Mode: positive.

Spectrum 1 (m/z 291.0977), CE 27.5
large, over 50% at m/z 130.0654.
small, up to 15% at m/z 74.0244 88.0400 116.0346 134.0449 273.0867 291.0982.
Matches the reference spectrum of Indole-3-acetyl-L-aspartic acid. Formula C14H14N2O5, ion [M+H]+, structure O=C(O)CC(NC(=O)Cc1c[nH]c2ccccc12)C(=O)O.
Peak assignments: 74.0244 C2H4NO2+; 88.0400 C3H6NO2+; 116.0346 C4H6NO3+ (C10H9NO2 lost); 130.0654 C9H8N+ indolylmethyl (quinolinium); 134.0449 C4H8NO4+ (C10H7NO lost); 273.0867 C14H13N2O4+ (H2O lost); 291.0982 C14H15N2O5+ precursor

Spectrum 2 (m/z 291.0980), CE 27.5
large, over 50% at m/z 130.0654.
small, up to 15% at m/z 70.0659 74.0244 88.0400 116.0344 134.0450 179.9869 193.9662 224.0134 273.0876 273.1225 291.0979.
Level 2: Indole-3-acetyl-L-aspartic acid | C14H14N2O5 | [M+H]+ | O=C(O)CC(NC(=O)Cc1c[nH]c2ccccc12)C(=O)O.
Peak assignments: 74.0244 C2H4NO2+; 88.0400 C3H6NO2+; 116.0344 C4H6NO3+ (C10H9NO2 lost); 130.0654 C9H8N+ indolylmethyl (quinolinium); 134.0450 C4H8NO4+ (C10H7NO lost); 273.0876 C14H13N2O4+ (H2O lost); 291.0979 C14H15N2O5+ precursor

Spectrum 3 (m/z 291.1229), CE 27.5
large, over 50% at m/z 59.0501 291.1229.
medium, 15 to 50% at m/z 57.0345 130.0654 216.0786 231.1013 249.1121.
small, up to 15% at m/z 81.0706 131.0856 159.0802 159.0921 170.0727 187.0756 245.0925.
The ion is C16H19O5+.
Peak assignments: 57.0345 C3H5O+; 59.0501 C3H7O+; 81.0706 C6H9+; 131.0856 C10H11+ (C6H8O5 lost); 159.0802 C11H11O+ (C5H8O4 lost); 170.0727 C12H10O+•; 187.0756 C12H11O2+ (C4H8O3 lost); 216.0786 C13H12O3+•; 231.1013 C14H15O3+ (C2H4O2 lost); 249.1121 C14H17O4+ (C2H2O lost); 291.1229 C16H19O5+ precursor

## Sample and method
Species named by the depositors: Selaginella moellendorffii
Instrument: Q Exactive
Dataset: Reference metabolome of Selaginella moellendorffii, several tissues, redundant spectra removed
